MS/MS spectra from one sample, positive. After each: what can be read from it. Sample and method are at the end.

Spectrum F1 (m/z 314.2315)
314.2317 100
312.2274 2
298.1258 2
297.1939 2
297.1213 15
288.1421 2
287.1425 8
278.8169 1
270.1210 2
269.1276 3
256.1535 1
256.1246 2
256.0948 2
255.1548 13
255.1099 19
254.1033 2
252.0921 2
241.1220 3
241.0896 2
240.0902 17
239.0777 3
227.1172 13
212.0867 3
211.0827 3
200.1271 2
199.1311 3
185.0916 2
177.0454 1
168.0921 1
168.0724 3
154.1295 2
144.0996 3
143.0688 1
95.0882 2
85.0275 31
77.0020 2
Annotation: Level 3: CAR 10:1 | C17H31NO4 | [M+H]+. The chain is known only by its carbons and double bonds. tR 359 s.
Peaks: 85.0275 = C4H5O2+; 143.0688 = C7H11O3+; 199.1311 = C11H19O3+; 200.1271 = C10H18NO3+; 256.1535 = C13H22NO4+ loss of C4H10

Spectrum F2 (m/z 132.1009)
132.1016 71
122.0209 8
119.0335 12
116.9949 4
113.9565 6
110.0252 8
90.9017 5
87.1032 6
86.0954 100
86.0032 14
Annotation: Ion C6H14NO2+, likely [M+H]+ of C6H13NO2; structure open. tR 366 s.
Peaks: 86.0954 = C5H12N+ loss of CH2O2; 132.1016 = C6H14NO2+ (precursor)
Possible structures for C6H13NO2 [M+H]+ (probability): 21% Leucine, CC(C)CC(N)C(=O)O; 3% Isoleucine, CCC(C)C(N)C(=O)O; 76% other

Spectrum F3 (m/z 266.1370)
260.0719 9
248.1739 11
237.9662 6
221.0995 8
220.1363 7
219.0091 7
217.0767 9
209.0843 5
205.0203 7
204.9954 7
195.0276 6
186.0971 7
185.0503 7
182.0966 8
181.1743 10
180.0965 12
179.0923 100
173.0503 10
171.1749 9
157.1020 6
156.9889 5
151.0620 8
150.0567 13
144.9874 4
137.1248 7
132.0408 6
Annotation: No confident match or formula. tR 371 s.

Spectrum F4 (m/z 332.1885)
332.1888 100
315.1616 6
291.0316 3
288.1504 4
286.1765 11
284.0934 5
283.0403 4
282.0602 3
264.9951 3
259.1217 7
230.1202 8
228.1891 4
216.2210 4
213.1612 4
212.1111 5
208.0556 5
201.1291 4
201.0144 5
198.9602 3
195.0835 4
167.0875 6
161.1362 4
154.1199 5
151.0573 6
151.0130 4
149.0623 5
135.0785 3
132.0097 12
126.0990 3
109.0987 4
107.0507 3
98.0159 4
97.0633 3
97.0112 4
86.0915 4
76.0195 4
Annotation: No annotation. tR 378 s.

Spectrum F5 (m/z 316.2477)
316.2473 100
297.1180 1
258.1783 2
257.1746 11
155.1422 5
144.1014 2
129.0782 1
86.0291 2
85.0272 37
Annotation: CAR 10:0, C17H33NO4, [M+H]+; acylcarnitine by its class-specific fragments. tR 380 s.
Peaks: 85.0272 = C4H5O2+; 144.1014 = C7H14NO2+; 155.1422 = C10H19O+; 257.1746 = C14H25O4+ loss of C3H9N; 316.2473 = C17H34NO4+ (precursor)

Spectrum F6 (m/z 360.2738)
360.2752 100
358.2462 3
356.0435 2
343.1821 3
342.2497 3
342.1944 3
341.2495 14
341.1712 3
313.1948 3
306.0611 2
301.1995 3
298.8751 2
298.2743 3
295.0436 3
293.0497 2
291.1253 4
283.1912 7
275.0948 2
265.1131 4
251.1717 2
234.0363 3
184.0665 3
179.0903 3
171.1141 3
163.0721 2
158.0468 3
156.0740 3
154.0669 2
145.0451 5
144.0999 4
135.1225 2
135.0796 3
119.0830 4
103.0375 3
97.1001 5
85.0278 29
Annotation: Lipid: CAR 12:0;O (C19H37NO5, [M+H]+). tR 382 s.
Peaks: 85.0278 = C4H5O2+; 97.1001 = C7H13+; 103.0375 = C4H7O3+; 135.0796 = C9H11O+; 144.0999 = C7H14NO2+; 179.0903 = C7H15O5+; 301.1995 = C16H29O5+ loss of C3H9N; 360.2752 = C19H38NO5+ (precursor)

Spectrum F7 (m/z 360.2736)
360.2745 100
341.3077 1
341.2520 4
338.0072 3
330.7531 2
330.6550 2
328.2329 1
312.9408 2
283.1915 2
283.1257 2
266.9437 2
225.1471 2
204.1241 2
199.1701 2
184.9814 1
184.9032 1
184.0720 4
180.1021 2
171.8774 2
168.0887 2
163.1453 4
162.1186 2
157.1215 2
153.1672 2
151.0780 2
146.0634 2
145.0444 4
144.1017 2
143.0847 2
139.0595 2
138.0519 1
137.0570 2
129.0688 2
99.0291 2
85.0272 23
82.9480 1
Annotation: Fragments are those of a acylcarnitine. Mass fits CAR 12:0;O, C19H37NO5, as [M+H]+. Only the carbons, unsaturation and extra oxygens of the chain are known. tR 383 s.
Peaks: 85.0272 = C4H5O2+; 129.0688 = C10H9+; 139.0595 = C4H11O5+; 143.0847 = C11H11+; 144.1017 = C7H14NO2+; 157.1215 = C9H17O2+; 184.0720 = C9H12O4+•; 360.2745 = C19H38NO5+ (precursor)

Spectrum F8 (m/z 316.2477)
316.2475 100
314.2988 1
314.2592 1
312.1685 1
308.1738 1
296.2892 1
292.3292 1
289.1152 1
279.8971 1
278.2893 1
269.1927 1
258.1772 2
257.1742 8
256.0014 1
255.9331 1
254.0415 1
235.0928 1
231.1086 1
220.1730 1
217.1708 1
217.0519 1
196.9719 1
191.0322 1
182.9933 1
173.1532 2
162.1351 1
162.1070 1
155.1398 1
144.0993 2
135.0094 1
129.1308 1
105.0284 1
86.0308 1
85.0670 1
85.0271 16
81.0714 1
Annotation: Composition C17H34NO4+; not identified further. Class: Fatty Acyls. tR 384 s.
Peaks: 85.0271 = C4H5O2+; 173.1532 = C10H21O2+; 257.1742 = C14H25O4+ loss of C3H9N; 316.2475 = C17H34NO4+ (precursor)

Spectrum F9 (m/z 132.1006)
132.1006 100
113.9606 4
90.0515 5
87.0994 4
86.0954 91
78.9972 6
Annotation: Ion C6H14NO2+, likely [M+H]+ of C6H13NO2; structure open. Class: Carboxylic acids and derivatives. tR 400 s.
Peaks: 86.0954 = C5H12N+ loss of CH2O2; 132.1006 = C6H14NO2+ (precursor)
Possible structures for C6H13NO2 [M+H]+ (probability): 5% 2-(propylamino)propanoic acid, CCCNC(C)C(=O)O; 5% Leucine, CC(C)CC(N)C(=O)O; 90% other

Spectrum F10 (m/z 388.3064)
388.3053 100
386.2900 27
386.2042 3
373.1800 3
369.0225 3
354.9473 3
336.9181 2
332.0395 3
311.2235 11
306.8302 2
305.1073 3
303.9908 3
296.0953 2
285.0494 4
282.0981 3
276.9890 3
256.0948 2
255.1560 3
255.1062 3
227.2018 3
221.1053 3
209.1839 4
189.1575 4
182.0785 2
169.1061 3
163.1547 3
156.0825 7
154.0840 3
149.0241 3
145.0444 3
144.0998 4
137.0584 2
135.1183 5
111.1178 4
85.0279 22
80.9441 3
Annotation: Lipid: CAR 14:0;O (C21H41NO5, [M+H]+). tR 400 s.
Peaks: 85.0279 = C4H5O2+; 137.0584 = C8H9O2+; 144.0998 = C7H14NO2+; 154.0840 = C8H12NO2+; 388.3053 = C21H42NO5+ (precursor)

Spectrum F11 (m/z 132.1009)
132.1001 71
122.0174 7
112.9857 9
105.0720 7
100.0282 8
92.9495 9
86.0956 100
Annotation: Ion C6H14NO2+, likely [M+H]+ of C6H13NO2; structure open. Class: Carboxylic acids and derivatives. tR 402 s.
Peaks: 86.0956 = C5H12N+ loss of CH2O2; 132.1001 = C6H14NO2+ (precursor)
Possible structures for C6H13NO2 [M+H]+ (probability): 20% Isoleucine, CCC(C)C(N)C(=O)O; 5% Leucine, CC(C)CC(N)C(=O)O; 75% other

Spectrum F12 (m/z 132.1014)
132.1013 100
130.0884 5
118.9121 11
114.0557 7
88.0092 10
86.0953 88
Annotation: Ion C6H14NO2+, likely [M+H]+ of C6H13NO2; structure open. tR 404 s.
Peaks: 86.0953 = C5H12N+ loss of CH2O2; 132.1013 = C6H14NO2+ (precursor)
Possible structures for C6H13NO2 [M+H]+ (probability): 27% Isoleucine, CCC(C)C(N)C(=O)O; 4% Leucine, CC(C)CC(N)C(=O)O; 69% other

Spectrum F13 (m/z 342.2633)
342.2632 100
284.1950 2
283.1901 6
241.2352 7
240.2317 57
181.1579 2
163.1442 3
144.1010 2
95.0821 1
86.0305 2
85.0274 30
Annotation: [M+H]+ of CAR 12:1, C19H35NO4 (rule-based lipid annotation). tR 406 s.
Peaks: 85.0274 = C4H5O2+; 240.2317 = C15H30NO+; 283.1901 = C16H27O4+ loss of C3H9N; 342.2632 = C19H36NO4+ (precursor)

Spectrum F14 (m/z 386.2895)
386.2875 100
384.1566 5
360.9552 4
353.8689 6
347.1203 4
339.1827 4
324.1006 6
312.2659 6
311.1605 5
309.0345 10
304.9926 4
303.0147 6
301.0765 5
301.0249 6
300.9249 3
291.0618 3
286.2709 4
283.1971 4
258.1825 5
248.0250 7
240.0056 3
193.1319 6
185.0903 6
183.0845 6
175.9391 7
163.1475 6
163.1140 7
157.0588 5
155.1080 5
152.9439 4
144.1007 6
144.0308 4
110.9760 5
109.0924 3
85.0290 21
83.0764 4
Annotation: Fragments are those of a acylcarnitine. Mass fits CAR 14:1;O, C21H39NO5, as [M+H]+. tR 412 s.
Peaks: 85.0290 = C4H5O2+; 144.1007 = C7H14NO2+; 163.1475 = C12H19+; 286.2709 = C17H36NO2+; 386.2875 = C21H40NO5+ (precursor)

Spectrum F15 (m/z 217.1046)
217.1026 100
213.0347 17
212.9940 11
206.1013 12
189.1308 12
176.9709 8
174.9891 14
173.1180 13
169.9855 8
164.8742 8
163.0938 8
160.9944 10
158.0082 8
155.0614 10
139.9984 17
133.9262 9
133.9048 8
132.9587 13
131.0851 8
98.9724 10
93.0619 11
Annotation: Unknown. tR 417 s.

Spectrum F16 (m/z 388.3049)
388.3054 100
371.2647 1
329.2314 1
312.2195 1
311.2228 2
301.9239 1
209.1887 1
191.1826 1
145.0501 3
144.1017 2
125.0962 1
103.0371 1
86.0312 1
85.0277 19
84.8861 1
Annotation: CAR 14:0;O, C21H41NO5, [M+H]+; acylcarnitine by its class-specific fragments. Only the carbons, unsaturation and extra oxygens of the chain are known. tR 427 s.
Peaks: 85.0277 = C4H5O2+; 144.1017 = C7H14NO2+; 209.1887 = C14H25O+; 329.2314 = C18H33O5+ loss of C3H9N; 388.3054 = C21H42NO5+ (precursor)

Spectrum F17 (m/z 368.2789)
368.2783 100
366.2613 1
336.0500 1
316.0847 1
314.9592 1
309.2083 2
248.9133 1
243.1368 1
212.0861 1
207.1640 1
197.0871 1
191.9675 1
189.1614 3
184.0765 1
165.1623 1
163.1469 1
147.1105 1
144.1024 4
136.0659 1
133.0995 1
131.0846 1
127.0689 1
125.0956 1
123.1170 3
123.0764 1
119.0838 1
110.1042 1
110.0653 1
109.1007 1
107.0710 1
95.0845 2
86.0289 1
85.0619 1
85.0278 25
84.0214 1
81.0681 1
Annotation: Composition C21H38NO4+; not identified further. tR 427 s.
Peaks: 81.0681 = C6H9+; 85.0278 = C4H5O2+; 95.0845 = C7H11+; 123.1170 = C9H15+; 125.0956 = C8H13O+; 133.0995 = C10H13+; 163.1469 = C12H19+; 189.1614 = C14H21+; 368.2783 = C21H38NO4+ (precursor)

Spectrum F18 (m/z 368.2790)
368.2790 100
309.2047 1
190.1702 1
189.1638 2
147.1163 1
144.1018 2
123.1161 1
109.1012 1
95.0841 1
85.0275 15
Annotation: Lipid: CAR 14:2 (C21H37NO4, [M+H]+). Double-bond position and branching are not determined. tR 428 s.
Peaks: 85.0275 = C4H5O2+; 109.1012 = C8H13+; 123.1161 = C9H15+; 144.1018 = C7H14NO2+; 189.1638 = C14H21+; 309.2047 = C18H29O4+ loss of C3H9N; 368.2790 = C21H38NO4+ (precursor)

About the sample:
Source: Mus musculus
MS platform: maXis
Health: autism spectrum disorder model
Study: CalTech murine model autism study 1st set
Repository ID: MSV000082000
